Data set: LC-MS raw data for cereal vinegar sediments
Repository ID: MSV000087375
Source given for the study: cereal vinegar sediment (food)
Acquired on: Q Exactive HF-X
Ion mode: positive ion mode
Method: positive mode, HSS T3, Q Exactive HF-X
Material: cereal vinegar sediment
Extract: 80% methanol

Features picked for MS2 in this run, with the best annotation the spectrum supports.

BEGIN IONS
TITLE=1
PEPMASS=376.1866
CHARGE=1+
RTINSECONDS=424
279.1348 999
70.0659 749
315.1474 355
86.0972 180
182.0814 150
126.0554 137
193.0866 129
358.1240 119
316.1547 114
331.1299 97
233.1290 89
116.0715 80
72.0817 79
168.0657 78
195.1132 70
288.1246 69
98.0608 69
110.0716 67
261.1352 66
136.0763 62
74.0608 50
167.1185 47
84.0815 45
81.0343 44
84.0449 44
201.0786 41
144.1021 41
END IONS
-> No annotation.

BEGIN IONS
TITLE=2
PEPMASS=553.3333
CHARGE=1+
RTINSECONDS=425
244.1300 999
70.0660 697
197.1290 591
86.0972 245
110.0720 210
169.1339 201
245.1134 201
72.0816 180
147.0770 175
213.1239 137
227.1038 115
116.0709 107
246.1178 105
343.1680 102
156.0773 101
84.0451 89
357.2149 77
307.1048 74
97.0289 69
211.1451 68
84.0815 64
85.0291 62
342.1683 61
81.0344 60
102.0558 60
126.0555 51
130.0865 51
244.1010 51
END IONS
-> Likely formula C26H44N6O7 ([M+H]+, ion C26H45N6O7+). Likely class: Polypeptides. (p = 0.91).
Annotated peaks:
- 357.2149: C16H29N4O5+
- 342.1683: C15H24N3O6+
- 307.1048: C13H15N4O5+
- 245.1134: C10H17N2O5+
- 244.1300: C10H18N3O4+
- 227.1038: C10H15N2O4+
- 213.1239: C10H17N2O3+
- 211.1451: C11H19N2O2+
- 197.1290: C10H17N2O2+
- 169.1339: C9H17N2O+
- 156.0773: C6H10N3O2+
- 147.0770: C5H11N2O3+
- 130.0865: C6H12NO2+
- 126.0555: C6H8NO2+
- 116.0709: C5H10NO2+
- 110.0720: C5H8N3+
- 102.0558: C4H8NO2+
- 97.0289: C5H5O2+
- 86.0972: C5H12N+
- 85.0291: C4H5O2+
- 84.0815: C5H10N+
- 84.0451: C4H6NO+
- 81.0344: C5H5O+
- 72.0816: C4H10N+
- 70.0660: C4H8N+

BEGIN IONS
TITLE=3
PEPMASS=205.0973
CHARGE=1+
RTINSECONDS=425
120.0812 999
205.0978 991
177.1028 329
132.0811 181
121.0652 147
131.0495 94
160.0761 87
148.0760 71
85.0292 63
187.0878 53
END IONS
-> Ion formula C11H13N2O2+; adduct and structure open. Likely class: Carboxylic acids and derivatives. (p = 1.00).
Annotated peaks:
- 205.0978: C11H13N2O2+ precursor
- 187.0878: C11H11N2O+ loss of H2O
- 177.1028: C10H13N2O+ loss of CO
- 160.0761: C10H10NO+ loss of CH3NO
- 148.0760: C9H10NO+ loss of C2H3NO
- 132.0811: C9H10N+ loss of C2H3NO2
- 131.0495: C9H7O+ loss of C2H6N2O
- 121.0652: C8H9O+ loss of C3H4N2O
- 120.0812: C8H10N+ loss of C3H3NO2
- 85.0292: C4H5O2+

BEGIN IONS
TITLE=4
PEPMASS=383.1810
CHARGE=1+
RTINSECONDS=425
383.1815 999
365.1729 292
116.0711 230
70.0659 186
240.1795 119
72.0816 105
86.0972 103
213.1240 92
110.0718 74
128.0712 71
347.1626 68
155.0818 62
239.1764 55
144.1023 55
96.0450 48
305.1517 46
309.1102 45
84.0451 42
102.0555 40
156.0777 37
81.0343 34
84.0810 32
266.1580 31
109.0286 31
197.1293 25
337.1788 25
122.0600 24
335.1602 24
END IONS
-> C18H27N2O7+ fits the precursor and fragments; [M+H]+ of C18H26N2O7. Structure not assigned.
Annotated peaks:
- 383.1815: C18H27N2O7+ precursor
- 365.1729: C18H25N2O6+ loss of H2O
- 347.1626: C18H23N2O5+ loss of 2 H2O
- 309.1102: C14H17N2O6+ loss of C4H10O
- 305.1517: C16H21N2O4+ loss of C2H6O3
- 239.1764: C13H23N2O2+
- 213.1240: C10H17N2O3+
- 197.1293: C10H17N2O2+
- 155.0818: C7H11N2O2+
- 144.1023: C7H14NO2+
- 128.0712: C6H10NO2+
- 122.0600: C7H8NO+
- 116.0711: C5H10NO2+
- 109.0286: C6H5O2+
- 102.0555: C4H8NO2+
- 96.0450: C5H6NO+
- 86.0972: C5H12N+
- 84.0810: C5H10N+
- 84.0451: C4H6NO+
- 81.0343: C5H5O+
- 72.0816: C4H10N+
- 70.0659: C4H8N+

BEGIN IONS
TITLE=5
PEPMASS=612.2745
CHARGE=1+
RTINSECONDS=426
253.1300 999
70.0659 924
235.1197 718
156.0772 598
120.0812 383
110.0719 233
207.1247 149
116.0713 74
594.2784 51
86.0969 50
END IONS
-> Likely formula C29H37N7O8 ([M+H]+, ion C29H38N7O8+). (p = 0.98).
Annotated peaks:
- 235.1197: C11H15N4O2+
- 207.1247: C10H15N4O+
- 156.0772: C6H10N3O2+
- 120.0812: C8H10N+
- 116.0713: C5H10NO2+
- 110.0719: C5H8N3+
- 86.0969: C5H12N+
- 70.0659: C4H8N+

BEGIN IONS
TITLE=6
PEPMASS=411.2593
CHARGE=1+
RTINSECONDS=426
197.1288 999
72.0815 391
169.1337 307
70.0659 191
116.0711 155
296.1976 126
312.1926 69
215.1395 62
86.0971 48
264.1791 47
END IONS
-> Likely formula C20H34N4O5 ([M+H]+, ion C20H35N4O5+). Likely class: Polypeptides. (p = 0.98).
Structure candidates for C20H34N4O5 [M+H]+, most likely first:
- CC(C)C(N)C(=O)N1CCCC1C(=O)NC(C(=O)N1CCCC1C(=O)O)C(C)C (in silico) 0.21
- Pro-Val-Val-Pro, CC(C)C(NC(=O)C1CCCN1)C(=O)NC(C(=O)N1CCCC1C(=O)O)C(C)C 0.04
- not listed 0.75
Annotated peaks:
- 312.1926: C15H26N3O4+ loss of C5H9NO
- 296.1976: C15H26N3O3+
- 215.1395: C10H19N2O3+
- 197.1288: C10H17N2O2+
- 169.1337: C9H17N2O+
- 116.0711: C5H10NO2+
- 86.0971: C5H12N+
- 72.0815: C4H10N+
- 70.0659: C4H8N+

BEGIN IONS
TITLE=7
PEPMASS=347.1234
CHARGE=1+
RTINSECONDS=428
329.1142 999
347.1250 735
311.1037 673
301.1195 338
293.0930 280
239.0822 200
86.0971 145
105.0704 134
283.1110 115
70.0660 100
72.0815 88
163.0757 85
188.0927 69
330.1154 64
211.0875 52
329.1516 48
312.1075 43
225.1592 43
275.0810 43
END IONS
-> Likely formula C17H18N2O6 ([M+H]+, ion C17H19N2O6+). Likely class: Harmala alkaloids. (p = 0.95).
Structure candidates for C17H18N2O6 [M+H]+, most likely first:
- O=C(O)c1cc2c([nH]c3ccccc32)c(C(O)CC(O)C(O)CO)n1 (in silico) 0.13
- O=C(O)C(O)CC(O)C(O)C(O)c1nccc2c1[nH]c1ccccc12 (in silico) 0.04
- not listed 0.83
Annotated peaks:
- 347.1250: C17H19N2O6+ precursor
- 329.1142: C17H17N2O5+ loss of H2O
- 311.1037: C17H15N2O4+ loss of 2 H2O
- 301.1195: C16H17N2O4+ loss of CH2O2
- 293.0930: C17H13N2O3+ loss of 3 H2O
- 239.0822: C14H11N2O2+
- 211.0875: C13H11N2O+
- 188.0927: C8H14NO4+
- 163.0757: C10H11O2+
- 105.0704: C8H9+
- 86.0971: C5H12N+
- 72.0815: C4H10N+
- 70.0660: C4H8N+

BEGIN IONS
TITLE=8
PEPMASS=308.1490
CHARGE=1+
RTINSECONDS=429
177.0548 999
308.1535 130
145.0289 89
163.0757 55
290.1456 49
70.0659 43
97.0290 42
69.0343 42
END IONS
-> Ion formula C16H22NO5+; adduct and structure open. (p = 1.00).
Annotated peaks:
- 308.1535: C16H22NO5+ precursor
- 177.0548: C10H9O3+
- 163.0757: C10H11O2+
- 145.0289: C9H5O2+
- 97.0290: C5H5O2+
- 70.0659: C4H8N+
- 69.0343: C4H5O+

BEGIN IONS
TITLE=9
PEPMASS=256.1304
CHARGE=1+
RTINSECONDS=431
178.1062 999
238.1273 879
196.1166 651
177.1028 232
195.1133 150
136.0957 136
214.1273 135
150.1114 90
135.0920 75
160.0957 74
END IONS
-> No confident match or formula.

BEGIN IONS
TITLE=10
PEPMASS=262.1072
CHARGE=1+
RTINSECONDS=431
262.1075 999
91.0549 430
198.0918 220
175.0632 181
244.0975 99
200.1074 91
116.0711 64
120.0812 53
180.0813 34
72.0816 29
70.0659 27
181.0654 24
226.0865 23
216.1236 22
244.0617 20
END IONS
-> Ion formula C14H16NO4+; adduct and structure open. (p = 1.00).
Annotated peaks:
- 262.1075: C14H16NO4+ precursor
- 244.0975: C14H14NO3+ loss of H2O
- 226.0865: C14H12NO2+ loss of 2 H2O
- 200.1074: C13H14NO+ loss of CH2O3
- 198.0918: C13H12NO+ loss of CH2O2 + H2O
- 181.0654: C13H9O+ loss of CH7NO3
- 180.0813: C13H10N+ loss of CH6O4
- 175.0632: C10H9NO2+•
- 120.0812: C8H10N+
- 116.0711: C5H10NO2+
- 91.0549: C7H7+
- 72.0816: C4H10N+
- 70.0659: C4H8N+

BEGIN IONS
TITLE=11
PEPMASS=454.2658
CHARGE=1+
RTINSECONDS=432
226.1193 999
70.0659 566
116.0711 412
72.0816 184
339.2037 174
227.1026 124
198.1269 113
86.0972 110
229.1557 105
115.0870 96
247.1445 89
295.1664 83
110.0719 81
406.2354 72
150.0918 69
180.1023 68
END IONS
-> Likely formula C21H35N5O6 ([M+H]+, ion C21H36N5O6+). Likely class: Polypeptides. (p = 1.00).
Annotated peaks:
- 339.2037: C16H27N4O4+
- 295.1664: C15H23N2O4+
- 247.1445: C14H19N2O2+
- 229.1557: C11H21N2O3+
- 227.1026: C8H13N5O3+•
- 226.1193: C10H16N3O3+
- 180.1023: C10H14NO2+
- 150.0918: C9H12NO+
- 116.0711: C5H10NO2+
- 115.0870: C5H11N2O+
- 110.0719: C5H8N3+
- 86.0972: C5H12N+
- 72.0816: C4H10N+
- 70.0659: C4H8N+

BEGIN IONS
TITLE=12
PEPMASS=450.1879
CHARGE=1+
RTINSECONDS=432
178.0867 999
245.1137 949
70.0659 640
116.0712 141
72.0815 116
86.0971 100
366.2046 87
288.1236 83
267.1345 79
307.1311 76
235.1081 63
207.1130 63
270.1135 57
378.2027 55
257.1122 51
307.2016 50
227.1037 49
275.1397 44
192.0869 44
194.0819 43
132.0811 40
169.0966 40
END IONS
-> Likely formula C21H27N3O8 ([M+H]+, ion C21H28N3O8+). (p = 0.97).
Annotated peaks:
- 366.2046: C18H28N3O5+ loss of C3O3
- 307.1311: C15H19N2O5+
- 288.1236: C16H18NO4+
- 275.1397: C15H19N2O3+
- 270.1135: C16H16NO3+
- 267.1345: C13H19N2O4+
- 245.1137: C10H17N2O5+
- 235.1081: C12H15N2O3+
- 227.1037: C10H15N2O4+
- 207.1130: C11H15N2O2+
- 194.0819: C10H12NO3+
- 192.0869: C7H14NO5+
- 178.0867: C10H12NO2+
- 132.0811: C9H10N+
- 116.0712: C5H10NO2+
- 86.0971: C5H12N+
- 72.0815: C4H10N+
- 70.0659: C4H8N+

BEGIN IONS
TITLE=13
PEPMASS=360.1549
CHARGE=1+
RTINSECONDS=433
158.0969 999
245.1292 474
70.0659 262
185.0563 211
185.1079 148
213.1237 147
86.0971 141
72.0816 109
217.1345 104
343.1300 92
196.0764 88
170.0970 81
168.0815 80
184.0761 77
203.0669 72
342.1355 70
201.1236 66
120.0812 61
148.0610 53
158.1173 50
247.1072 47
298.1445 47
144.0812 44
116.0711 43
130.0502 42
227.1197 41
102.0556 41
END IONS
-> Ion C18H22N3O5+; neutral C18H21N3O5, RDBE 10; structure open.
Annotated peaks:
- 343.1300: C18H19N2O5+ loss of NH3
- 245.1292: C14H17N2O2+
- 227.1197: C14H15N2O+
- 217.1345: C13H17N2O+
- 213.1237: C10H17N2O3+
- 203.0669: C7H11N2O5+
- 201.1236: C9H17N2O3+
- 196.0764: C13H10NO+
- 185.1079: C12H13N2+
- 185.0563: C7H9N2O4+
- 184.0761: C12H10NO+
- 170.0970: C12H12N+
- 168.0815: C12H10N+
- 158.1173: C8H16NO2+
- 158.0969: C11H12N+
- 148.0610: C5H10NO4+
- 144.0812: C10H10N+
- 130.0502: C5H8NO3+
- 120.0812: C8H10N+
- 116.0711: C5H10NO2+
- 102.0556: C4H8NO2+
- 86.0971: C5H12N+
- 72.0816: C4H10N+
- 70.0659: C4H8N+

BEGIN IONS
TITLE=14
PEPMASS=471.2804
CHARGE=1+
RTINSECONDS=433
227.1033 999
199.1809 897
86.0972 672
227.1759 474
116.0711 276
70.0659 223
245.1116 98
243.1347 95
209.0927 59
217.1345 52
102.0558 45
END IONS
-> Likely formula C22H38N4O7 ([M+H]+, ion C22H39N4O7+). (p = 0.98).
Annotated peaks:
- 243.1347: C11H19N2O4+
- 227.1759: C12H23N2O2+
- 227.1033: C10H15N2O4+
- 217.1345: C13H17N2O+
- 209.0927: C10H13N2O3+
- 199.1809: C11H23N2O+
- 116.0711: C5H10NO2+
- 102.0558: C4H8NO2+
- 86.0972: C5H12N+
- 70.0659: C4H8N+

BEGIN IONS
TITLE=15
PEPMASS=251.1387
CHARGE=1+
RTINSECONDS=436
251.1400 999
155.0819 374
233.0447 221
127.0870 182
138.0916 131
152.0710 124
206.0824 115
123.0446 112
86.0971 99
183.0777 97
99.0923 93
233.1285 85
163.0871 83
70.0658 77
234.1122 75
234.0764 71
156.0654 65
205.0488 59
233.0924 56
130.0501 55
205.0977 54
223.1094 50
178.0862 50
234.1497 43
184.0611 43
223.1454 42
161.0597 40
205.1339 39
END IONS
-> Ion formula C13H19N2O3+; adduct and structure open. (p = 0.98).
Structure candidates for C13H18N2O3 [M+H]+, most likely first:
- N-[2-(3,4-dihydroxyphenyl)ethyl]pyrrolidine-2-carboxamide, O=C(NCCc1ccc(O)c(O)c1)C1CCCN1 0.15
- not listed 0.85
Annotated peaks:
- 251.1400: C13H19N2O3+ precursor
- 223.1454: C12H19N2O2+ loss of CO
- 223.1094: C11H15N2O3+ loss of C2H4
- 206.0824: C11H12NO3+ loss of C2H7N
- 205.1339: C12H17N2O+ loss of CH2O2
- 205.0977: C11H13N2O2+ loss of C2H6O
- 183.0777: C8H11N2O3+ loss of C5H8
- 178.0862: C10H12NO2+ loss of C3H7NO
- 163.0871: C9H11N2O+ loss of C4H8O2
- 161.0597: C10H9O2+ loss of C3H10N2O
- 156.0654: C7H10NO3+ loss of C6H9N
- 155.0819: C7H11N2O2+ loss of C6H8O
- 152.0710: C8H10NO2+ loss of C5H9NO
- 138.0916: C8H12NO+
- 130.0501: C5H8NO3+
- 127.0870: C6H11N2O+
- 123.0446: C7H7O2+
- 99.0923: C5H11N2+
- 86.0971: C5H12N+
- 70.0658: C4H8N+

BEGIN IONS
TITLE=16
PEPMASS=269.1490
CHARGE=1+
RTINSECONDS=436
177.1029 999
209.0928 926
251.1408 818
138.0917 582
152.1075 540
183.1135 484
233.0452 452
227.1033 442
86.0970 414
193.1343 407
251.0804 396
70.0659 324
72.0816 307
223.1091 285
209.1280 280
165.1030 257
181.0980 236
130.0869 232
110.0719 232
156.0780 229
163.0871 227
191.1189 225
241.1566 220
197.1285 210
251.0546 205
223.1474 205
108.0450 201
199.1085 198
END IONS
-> No confident match or formula.

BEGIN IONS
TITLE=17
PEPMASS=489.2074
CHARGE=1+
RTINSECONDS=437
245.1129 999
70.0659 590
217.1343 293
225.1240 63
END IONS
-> Unknown.

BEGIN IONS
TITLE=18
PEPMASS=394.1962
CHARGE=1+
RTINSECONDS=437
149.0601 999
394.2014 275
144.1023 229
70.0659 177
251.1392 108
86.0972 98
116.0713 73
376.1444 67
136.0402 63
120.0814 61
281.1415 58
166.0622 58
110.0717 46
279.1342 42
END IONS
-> Likely formula C19H27N3O6 ([M+H]+, ion C19H28N3O6+). (p = 0.92).
Annotated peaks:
- 394.2014: C19H28N3O6+ precursor
- 251.1392: C13H19N2O3+
- 166.0622: C7H8N3O2+
- 149.0601: C9H9O2+
- 144.1023: C7H14NO2+
- 136.0402: C7H6NO2+
- 120.0814: C8H10N+
- 116.0713: C5H10NO2+
- 110.0717: C5H8N3+
- 86.0972: C5H12N+
- 70.0659: C4H8N+

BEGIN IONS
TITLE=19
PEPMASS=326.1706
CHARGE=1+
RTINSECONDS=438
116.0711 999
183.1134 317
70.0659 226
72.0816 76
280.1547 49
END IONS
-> Ion formula C15H24N3O5+; adduct and structure open. Likely class: Carboxylic acids and derivatives. (p = 0.97).
Structure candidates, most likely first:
- Glu-Val-Pro, CC(C)C(NC(=O)C(N)CCC(=O)O)C(=O)N1CCCC1C(=O)O as [M+H-H2O]+ 0.10
- CC(C)C(NC(=O)C1CCC(=O)N1)C(=O)N1CCCC1C(=O)O as [M+H]+ (in silico) 0.07
- not listed 0.83
Annotated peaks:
- 183.1134: C9H15N2O2+
- 116.0711: C5H10NO2+
- 72.0816: C4H10N+
- 70.0659: C4H8N+

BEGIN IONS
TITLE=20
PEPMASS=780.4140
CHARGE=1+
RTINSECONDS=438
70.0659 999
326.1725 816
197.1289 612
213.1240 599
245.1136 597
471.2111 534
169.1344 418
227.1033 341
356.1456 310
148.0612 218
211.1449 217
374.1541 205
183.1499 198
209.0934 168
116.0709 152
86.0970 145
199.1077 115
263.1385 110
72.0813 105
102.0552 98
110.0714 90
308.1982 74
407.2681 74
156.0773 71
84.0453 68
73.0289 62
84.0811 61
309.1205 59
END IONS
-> Likely formula C36H57N7O12 ([M+H]+, ion C36H58N7O12+). Likely class: Polypeptides. (p = 0.93).
Annotated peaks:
- 471.2111: C20H31N4O9+
- 407.2681: C21H35N4O4+
- 374.1541: C10H24N5O10+
- 326.1725: C15H24N3O5+
- 309.1205: C13H17N4O5+
- 308.1982: C16H26N3O3+
- 245.1136: C10H17N2O5+
- 227.1033: C10H15N2O4+
- 213.1240: C10H17N2O3+
- 211.1449: C11H19N2O2+
- 209.0934: C10H13N2O3+
- 199.1077: C9H15N2O3+
- 197.1289: C10H17N2O2+
- 183.1499: C10H19N2O+
- 169.1344: C9H17N2O+
- 156.0773: C6H10N3O2+
- 148.0612: C5H10NO4+
- 116.0709: C5H10NO2+
- 110.0714: C5H8N3+
- 102.0552: C4H8NO2+
- 86.0970: C5H12N+
- 84.0811: C5H10N+
- 84.0453: C4H6NO+
- 73.0289: C3H5O2+
- 72.0813: C4H10N+
- 70.0659: C4H8N+

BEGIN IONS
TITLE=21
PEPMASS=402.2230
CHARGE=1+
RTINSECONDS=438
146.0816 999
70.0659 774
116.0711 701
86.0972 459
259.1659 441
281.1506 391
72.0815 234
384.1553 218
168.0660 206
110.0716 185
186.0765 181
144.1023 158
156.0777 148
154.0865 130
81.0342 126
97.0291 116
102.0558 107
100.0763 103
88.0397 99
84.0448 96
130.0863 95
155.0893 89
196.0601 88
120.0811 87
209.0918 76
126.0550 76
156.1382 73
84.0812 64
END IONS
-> Likely formula C18H31N3O7 ([M+H]+, ion C18H32N3O7+). Likely class: Carboxylic acids and derivatives. (p = 0.99).
Annotated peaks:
- 281.1506: C14H21N2O4+
- 259.1659: C12H23N2O4+
- 186.0765: C8H12NO4+
- 168.0660: C8H10NO3+
- 156.1382: C9H18NO+
- 156.0777: C6H10N3O2+
- 154.0865: C8H12NO2+
- 146.0816: C6H12NO3+
- 144.1023: C7H14NO2+
- 130.0863: C6H12NO2+
- 126.0550: C6H8NO2+
- 120.0811: C8H10N+
- 116.0711: C5H10NO2+
- 110.0716: C5H8N3+
- 102.0558: C4H8NO2+
- 100.0763: C5H10NO+
- 97.0291: C5H5O2+
- 88.0397: C3H6NO2+
- 86.0972: C5H12N+
- 84.0812: C5H10N+
- 84.0448: C4H6NO+
- 81.0342: C5H5O+
- 72.0815: C4H10N+
- 70.0659: C4H8N+

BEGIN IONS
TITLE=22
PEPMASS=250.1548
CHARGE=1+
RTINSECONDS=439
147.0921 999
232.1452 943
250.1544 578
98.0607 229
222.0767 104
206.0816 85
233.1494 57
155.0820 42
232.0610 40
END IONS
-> Unassigned.
